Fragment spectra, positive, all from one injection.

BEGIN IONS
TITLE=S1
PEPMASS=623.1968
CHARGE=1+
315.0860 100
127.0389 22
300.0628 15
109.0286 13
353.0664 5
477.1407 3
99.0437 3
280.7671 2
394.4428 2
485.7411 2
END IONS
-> Likely formula C29H34O15 ([M+H]+, ion C29H35O15+). Likely class: Flavonoids. Observed at 211 s.
Peak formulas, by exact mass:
- m/z 109.0286 C6H5O2+
- m/z 127.0389 C6H7O3+
- m/z 300.0628 C16H12O6+•
- m/z 315.0860 C17H15O6+
- m/z 353.0664 C19H13O7+

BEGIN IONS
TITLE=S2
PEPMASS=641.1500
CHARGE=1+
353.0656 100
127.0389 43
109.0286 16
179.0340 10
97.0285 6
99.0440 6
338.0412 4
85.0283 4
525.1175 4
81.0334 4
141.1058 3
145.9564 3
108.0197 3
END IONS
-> Tentative composition C31H29O15+. Likely class: Coumarins and derivatives. Observed at 212 s.
Peak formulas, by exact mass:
- m/z 97.0285 C5H5O2+
- m/z 99.0440 C5H7O2+
- m/z 109.0286 C6H5O2+
- m/z 127.0389 C6H7O3+
- m/z 179.0340 C9H7O4+
- m/z 353.0656 C19H13O7+
Chance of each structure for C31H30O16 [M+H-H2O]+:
- Rutarensin, COc1cc2cc(Oc3ccc4ccc(=O)oc4c3)c(=O)oc2cc1OC1OC(COC(=O)CC(C)(O)CC(=O)O)C(O)C(O)C1O (0.30)
- other (0.70)

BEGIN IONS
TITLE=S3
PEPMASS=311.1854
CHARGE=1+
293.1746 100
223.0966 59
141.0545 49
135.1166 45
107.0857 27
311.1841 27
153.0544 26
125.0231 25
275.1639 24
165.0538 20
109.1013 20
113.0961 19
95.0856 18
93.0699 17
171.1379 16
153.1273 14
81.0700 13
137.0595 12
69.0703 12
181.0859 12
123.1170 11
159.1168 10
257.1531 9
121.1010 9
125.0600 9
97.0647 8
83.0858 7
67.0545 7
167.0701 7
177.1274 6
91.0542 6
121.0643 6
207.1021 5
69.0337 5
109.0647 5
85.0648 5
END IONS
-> Ion formula C17H27O5+; adduct and structure open. Observed at 215 s.
Peak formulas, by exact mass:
- m/z 67.0545 C5H7+
- m/z 69.0337 C4H5O+
- m/z 69.0703 C5H9+
- m/z 81.0700 C6H9+
- m/z 83.0858 C6H11+
- m/z 85.0648 C5H9O+
- m/z 91.0542 C7H7+
- m/z 93.0699 C7H9+
- m/z 95.0856 C7H11+
- m/z 97.0647 C6H9O+
- m/z 107.0857 C8H11+
- m/z 109.0647 C7H9O+
- m/z 109.1013 C8H13+
- m/z 113.0961 C7H13O+
- m/z 121.0643 C8H9O+
- m/z 121.1010 C9H13+
- m/z 123.1170 C9H15+
- m/z 125.0231 C6H5O3+
- m/z 125.0600 C7H9O2+
- m/z 135.1166 C10H15+
- m/z 137.0595 C8H9O2+
- m/z 141.0545 C7H9O3+
- m/z 153.0544 C8H9O3+
- m/z 153.1273 C10H17O+
- m/z 159.1168 C12H15+
- m/z 165.0538 C9H9O3+
- m/z 167.0701 C9H11O3+
- m/z 171.1379 C10H19O2+
- m/z 177.1274 C12H17O+
- m/z 181.0859 C10H13O3+
- m/z 207.1021 C12H15O3+
- m/z 223.0966 C12H15O4+
- m/z 257.1531 C17H21O2+
- m/z 275.1639 C17H23O3+
- m/z 293.1746 C17H25O4+
- m/z 311.1841 C17H27O5+ (precursor)

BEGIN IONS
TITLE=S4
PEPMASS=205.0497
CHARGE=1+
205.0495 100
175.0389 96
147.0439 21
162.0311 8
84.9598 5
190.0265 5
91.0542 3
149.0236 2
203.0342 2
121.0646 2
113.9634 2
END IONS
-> Ion formula C11H9O4+; adduct and structure open. Observed at 222 s.
Peak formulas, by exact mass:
- m/z 147.0439 C9H7O2+
- m/z 175.0389 C10H7O3+
- m/z 205.0495 C11H9O4+ (precursor)

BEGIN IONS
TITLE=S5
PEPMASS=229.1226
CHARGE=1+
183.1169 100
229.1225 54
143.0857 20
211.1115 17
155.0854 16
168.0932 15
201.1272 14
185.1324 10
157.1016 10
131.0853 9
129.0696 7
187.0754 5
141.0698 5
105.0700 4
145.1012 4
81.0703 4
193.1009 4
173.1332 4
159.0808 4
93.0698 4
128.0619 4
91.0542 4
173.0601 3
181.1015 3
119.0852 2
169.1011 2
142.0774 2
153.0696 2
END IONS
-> Level 3: related to the [M+H]+ ion of Dehydrocostus lactone, C=C1C(=O)OC2C1CCC(=C)C1CCC(=C)C12, with -H2 (-2.0157 Da). Formula C15H16O2, [M+H]+. Suggests two fewer hydrogens (one more ring or double bond). Treat the relationship as a lead only. Observed at 239 s.
Peak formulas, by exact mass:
- m/z 81.0703 C6H9+
- m/z 91.0542 C7H7+
- m/z 93.0698 C7H9+
- m/z 105.0700 C8H9+
- m/z 119.0852 C9H11+
- m/z 129.0696 C10H9+
- m/z 131.0853 C10H11+
- m/z 141.0698 C11H9+
- m/z 143.0857 C11H11+
- m/z 145.1012 C11H13+
- m/z 153.0696 C12H9+
- m/z 155.0854 C12H11+
- m/z 157.1016 C12H13+
- m/z 159.0808 C11H11O+
- m/z 168.0932 C13H12+•
- m/z 169.1011 C13H13+
- m/z 173.0601 C11H9O2+
- m/z 181.1015 C14H13+
- m/z 183.1169 C14H15+
- m/z 185.1324 C14H17+
- m/z 187.0754 C12H11O2+
- m/z 193.1009 C15H13+
- m/z 201.1272 C14H17O+
- m/z 211.1115 C15H15O+
- m/z 229.1225 C15H17O2+ (precursor)

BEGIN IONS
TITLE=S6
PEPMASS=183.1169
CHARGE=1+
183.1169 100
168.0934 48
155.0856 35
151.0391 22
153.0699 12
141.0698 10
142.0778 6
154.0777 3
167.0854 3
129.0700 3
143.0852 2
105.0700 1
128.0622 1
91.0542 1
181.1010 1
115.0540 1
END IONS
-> Ion formula C14H15+; adduct and structure open. May be an in-source fragment of S5. Observed at 241 s.
Peak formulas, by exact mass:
- m/z 129.0700 C10H9+
- m/z 141.0698 C11H9+
- m/z 142.0778 C11H10+•
- m/z 143.0852 C11H11+
- m/z 153.0699 C12H9+
- m/z 155.0856 C12H11+
- m/z 167.0854 C13H11+
- m/z 168.0934 C13H12+•
- m/z 183.1169 C14H15+ (precursor)

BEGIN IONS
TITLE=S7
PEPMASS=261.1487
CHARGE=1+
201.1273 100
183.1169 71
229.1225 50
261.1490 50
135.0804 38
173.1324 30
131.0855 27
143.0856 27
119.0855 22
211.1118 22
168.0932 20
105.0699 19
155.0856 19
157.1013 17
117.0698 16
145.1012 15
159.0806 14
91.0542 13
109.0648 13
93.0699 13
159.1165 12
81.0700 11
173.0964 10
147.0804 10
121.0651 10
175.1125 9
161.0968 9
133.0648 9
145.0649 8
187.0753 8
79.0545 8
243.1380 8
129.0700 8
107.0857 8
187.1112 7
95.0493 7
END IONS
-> Ion formula C16H21O3+; adduct and structure open. Likely class: Prenol lipids. Observed at 242 s.
Peak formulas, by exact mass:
- m/z 79.0545 C6H7+
- m/z 81.0700 C6H9+
- m/z 91.0542 C7H7+
- m/z 93.0699 C7H9+
- m/z 95.0493 C6H7O+
- m/z 105.0699 C8H9+
- m/z 107.0857 C8H11+
- m/z 109.0648 C7H9O+
- m/z 117.0698 C9H9+
- m/z 119.0855 C9H11+
- m/z 121.0651 C8H9O+
- m/z 129.0700 C10H9+
- m/z 131.0855 C10H11+
- m/z 133.0648 C9H9O+
- m/z 135.0804 C9H11O+
- m/z 143.0856 C11H11+
- m/z 145.0649 C10H9O+
- m/z 145.1012 C11H13+
- m/z 147.0804 C10H11O+
- m/z 155.0856 C12H11+
- m/z 157.1013 C12H13+
- m/z 159.0806 C11H11O+
- m/z 159.1165 C12H15+
- m/z 161.0968 C11H13O+
- m/z 168.0932 C13H12+•
- m/z 173.0964 C12H13O+
- m/z 173.1324 C13H17+
- m/z 175.1125 C12H15O+
- m/z 183.1169 C14H15+
- m/z 187.0753 C12H11O2+
- m/z 187.1112 C13H15O+
- m/z 201.1273 C14H17O+
- m/z 211.1118 C15H15O+
- m/z 229.1225 C15H17O2+
- m/z 243.1380 C16H19O2+
- m/z 261.1490 C16H21O3+ (precursor)

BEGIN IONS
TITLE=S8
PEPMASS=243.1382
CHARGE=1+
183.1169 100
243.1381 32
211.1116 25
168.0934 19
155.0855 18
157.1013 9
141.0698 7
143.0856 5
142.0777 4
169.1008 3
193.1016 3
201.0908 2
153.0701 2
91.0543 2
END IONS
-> Ion formula C16H19O2+; adduct and structure open. Observed at 242 s.
Peak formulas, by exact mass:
- m/z 141.0698 C11H9+
- m/z 143.0856 C11H11+
- m/z 155.0855 C12H11+
- m/z 157.1013 C12H13+
- m/z 168.0934 C13H12+•
- m/z 183.1169 C14H15+
- m/z 211.1116 C15H15O+
- m/z 243.1381 C16H19O2+ (precursor)

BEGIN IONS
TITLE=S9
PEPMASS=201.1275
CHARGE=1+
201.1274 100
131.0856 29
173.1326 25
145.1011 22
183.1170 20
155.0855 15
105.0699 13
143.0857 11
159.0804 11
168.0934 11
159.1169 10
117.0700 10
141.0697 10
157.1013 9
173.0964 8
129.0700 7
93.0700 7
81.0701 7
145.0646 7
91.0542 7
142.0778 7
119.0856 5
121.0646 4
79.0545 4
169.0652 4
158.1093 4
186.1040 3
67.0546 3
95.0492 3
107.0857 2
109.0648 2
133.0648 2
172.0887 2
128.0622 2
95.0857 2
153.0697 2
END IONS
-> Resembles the [M+H-H2O]+ spectrum of 8a-methyl-3,5-dimethylidene-dodecahydronaphtho[2,3-b]furan-2-one (C=C1C(=O)OC2CC3(C)CCCC(=C)C3CC12, m/z 215.1430); the precursor differs by -CH2. That gives C14H17O+. The link is tentative. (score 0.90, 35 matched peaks) May be an in-source fragment of S7. Observed at 243 s.
Peak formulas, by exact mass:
- m/z 67.0546 C5H7+
- m/z 79.0545 C6H7+
- m/z 81.0701 C6H9+
- m/z 91.0542 C7H7+
- m/z 93.0700 C7H9+
- m/z 95.0492 C6H7O+
- m/z 95.0857 C7H11+
- m/z 105.0699 C8H9+
- m/z 107.0857 C8H11+
- m/z 109.0648 C7H9O+
- m/z 117.0700 C9H9+
- m/z 119.0856 C9H11+
- m/z 121.0646 C8H9O+
- m/z 129.0700 C10H9+
- m/z 131.0856 C10H11+
- m/z 133.0648 C9H9O+
- m/z 141.0697 C11H9+
- m/z 142.0778 C11H10+•
- m/z 143.0857 C11H11+
- m/z 145.0646 C10H9O+
- m/z 145.1011 C11H13+
- m/z 153.0697 C12H9+
- m/z 155.0855 C12H11+
- m/z 157.1013 C12H13+
- m/z 159.0804 C11H11O+
- m/z 159.1169 C12H15+
- m/z 168.0934 C13H12+•
- m/z 173.0964 C12H13O+
- m/z 173.1326 C13H17+
- m/z 183.1170 C14H15+
- m/z 201.1274 C14H17O+ (precursor)

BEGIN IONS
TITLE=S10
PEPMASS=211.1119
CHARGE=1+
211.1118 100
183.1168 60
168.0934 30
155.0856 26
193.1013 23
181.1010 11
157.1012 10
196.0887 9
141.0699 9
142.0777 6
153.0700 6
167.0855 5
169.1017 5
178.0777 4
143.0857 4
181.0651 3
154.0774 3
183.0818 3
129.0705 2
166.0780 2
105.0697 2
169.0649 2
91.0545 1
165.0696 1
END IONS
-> Ion formula C15H15O+; adduct and structure open. Possibly an in-source product of S7. Observed at 243 s.
Peak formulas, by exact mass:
- m/z 141.0699 C11H9+
- m/z 142.0777 C11H10+•
- m/z 143.0857 C11H11+
- m/z 153.0700 C12H9+
- m/z 155.0856 C12H11+
- m/z 157.1012 C12H13+
- m/z 167.0855 C13H11+
- m/z 168.0934 C13H12+•
- m/z 169.1017 C13H13+
- m/z 181.0651 C13H9O+
- m/z 181.1010 C14H13+
- m/z 183.1168 C14H15+
- m/z 193.1013 C15H13+
- m/z 196.0887 C14H12O+•
- m/z 211.1118 C15H15O+ (precursor)

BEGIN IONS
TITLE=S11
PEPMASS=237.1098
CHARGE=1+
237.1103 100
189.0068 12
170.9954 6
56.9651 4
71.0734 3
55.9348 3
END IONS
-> Unknown. Observed at 244 s.

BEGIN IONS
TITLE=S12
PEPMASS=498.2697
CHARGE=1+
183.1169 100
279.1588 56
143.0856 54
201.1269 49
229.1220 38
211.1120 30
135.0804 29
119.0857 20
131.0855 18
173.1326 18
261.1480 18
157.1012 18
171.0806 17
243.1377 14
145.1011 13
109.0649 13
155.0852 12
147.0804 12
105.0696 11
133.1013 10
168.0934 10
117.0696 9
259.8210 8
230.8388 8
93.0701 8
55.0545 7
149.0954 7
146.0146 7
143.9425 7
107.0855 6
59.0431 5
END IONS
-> Likely formula C25H36O9 ([M+NH4]+, ion C25H40NO9+). Likely class: Prenol lipids. Observed at 245 s.
Peak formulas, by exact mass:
- m/z 55.0545 C4H7+
- m/z 93.0701 C7H9+
- m/z 105.0696 C8H9+
- m/z 107.0855 C8H11+
- m/z 109.0649 C7H9O+
- m/z 117.0696 C9H9+
- m/z 119.0857 C9H11+
- m/z 131.0855 C10H11+
- m/z 133.1013 C10H13+
- m/z 135.0804 C9H11O+
- m/z 143.0856 C11H11+
- m/z 145.1011 C11H13+
- m/z 147.0804 C10H11O+
- m/z 149.0954 C10H13O+
- m/z 155.0852 C12H11+
- m/z 157.1012 C12H13+
- m/z 171.0806 C12H11O+
- m/z 173.1326 C13H17+
- m/z 183.1169 C14H15+
- m/z 201.1269 C14H17O+
- m/z 211.1120 C15H15O+
- m/z 229.1220 C15H17O2+
- m/z 243.1377 C16H19O2+
- m/z 261.1480 C16H21O3+
- m/z 279.1588 C16H23O4+

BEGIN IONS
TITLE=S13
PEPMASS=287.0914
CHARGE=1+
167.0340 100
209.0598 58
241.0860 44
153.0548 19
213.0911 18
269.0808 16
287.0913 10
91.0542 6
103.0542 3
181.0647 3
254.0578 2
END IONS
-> Likely formula C16H14O5 ([M+H]+, ion C16H15O5+). Likely class: Flavonoids. Observed at 245 s.
Peak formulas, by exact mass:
- m/z 91.0542 C7H7+
- m/z 153.0548 C8H9O3+
- m/z 167.0340 C8H7O4+
- m/z 209.0598 C14H9O2+
- m/z 213.0911 C14H13O2+
- m/z 241.0860 C15H13O3+
- m/z 269.0808 C16H13O4+
- m/z 287.0913 C16H15O5+ (precursor)

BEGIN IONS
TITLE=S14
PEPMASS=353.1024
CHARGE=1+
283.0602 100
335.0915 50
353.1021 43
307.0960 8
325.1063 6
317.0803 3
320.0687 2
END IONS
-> Ion formula C20H17O6+; adduct and structure open. Observed at 246 s.
Peak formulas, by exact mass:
- m/z 283.0602 C16H11O5+
- m/z 307.0960 C19H15O4+
- m/z 325.1063 C19H17O5+
- m/z 335.0915 C20H15O5+
- m/z 353.1021 C20H17O6+ (precursor)

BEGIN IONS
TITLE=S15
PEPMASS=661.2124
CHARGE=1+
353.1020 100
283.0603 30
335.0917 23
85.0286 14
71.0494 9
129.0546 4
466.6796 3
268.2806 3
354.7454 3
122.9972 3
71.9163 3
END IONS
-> Likely formula C32H36O15 ([M+H]+, ion C32H37O15+). Observed at 247 s.
Peak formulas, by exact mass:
- m/z 71.0494 C4H7O+
- m/z 85.0286 C4H5O2+
- m/z 283.0603 C16H11O5+
- m/z 335.0917 C20H15O5+
- m/z 353.1020 C20H17O6+

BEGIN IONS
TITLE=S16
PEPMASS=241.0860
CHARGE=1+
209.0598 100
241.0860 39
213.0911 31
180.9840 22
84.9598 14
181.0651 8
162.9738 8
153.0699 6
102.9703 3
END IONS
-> Ion formula C15H13O3+; adduct and structure open. Observed at 247 s.
Peak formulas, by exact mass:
- m/z 153.0699 C12H9+
- m/z 181.0651 C13H9O+
- m/z 209.0598 C14H9O2+
- m/z 213.0911 C14H13O2+
- m/z 241.0860 C15H13O3+ (precursor)

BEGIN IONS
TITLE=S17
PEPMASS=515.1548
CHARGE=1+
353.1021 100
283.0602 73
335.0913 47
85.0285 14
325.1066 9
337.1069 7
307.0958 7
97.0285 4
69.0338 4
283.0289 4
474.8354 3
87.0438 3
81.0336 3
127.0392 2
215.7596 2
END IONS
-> Ion formula C26H27O11+; adduct and structure open. Observed at 248 s.
Peak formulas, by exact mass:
- m/z 69.0338 C4H5O+
- m/z 85.0285 C4H5O2+
- m/z 97.0285 C5H5O2+
- m/z 283.0289 C8H11O11+
- m/z 283.0602 C16H11O5+
- m/z 307.0958 C19H15O4+
- m/z 325.1066 C19H17O5+
- m/z 335.0913 C20H15O5+
- m/z 337.1069 C20H17O5+
- m/z 353.1021 C20H17O6+

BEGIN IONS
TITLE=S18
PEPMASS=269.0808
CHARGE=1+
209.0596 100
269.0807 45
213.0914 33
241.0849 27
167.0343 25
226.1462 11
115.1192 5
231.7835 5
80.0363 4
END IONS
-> Ion formula C16H13O4+; adduct and structure open. Observed at 252 s.
Peak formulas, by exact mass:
- m/z 167.0343 C8H7O4+
- m/z 209.0596 C14H9O2+
- m/z 213.0914 C14H13O2+
- m/z 269.0807 C16H13O4+ (precursor)
Chance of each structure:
- 7-Hydroxy-6-methoxydihydroflavonol, COc1cc2c(cc1O)OC(c1ccccc1)C(O)C2=O as [M+H-H2O]+ (0.07)
- COc1cc2c(cc1O)C(=O)C(=Cc1ccccc1)O2 as [M+H]+ (in silico) (0.06)
- other (0.87)

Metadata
Mass spectrometer: Q Exactive
Study design: A library of natural product samples arranged in multi-well plates was profiled by LC-MS/MS in positive mode on a Q Exactive for GNPS spectral library building. No treatment comparison is designed.
Preparation in this study: Natural product library plates analysed by LC-MS/MS, Q Exactive, positive ionisation mode.
Sample: method: Q Exactive, positive mode; material: natural product library plate
Data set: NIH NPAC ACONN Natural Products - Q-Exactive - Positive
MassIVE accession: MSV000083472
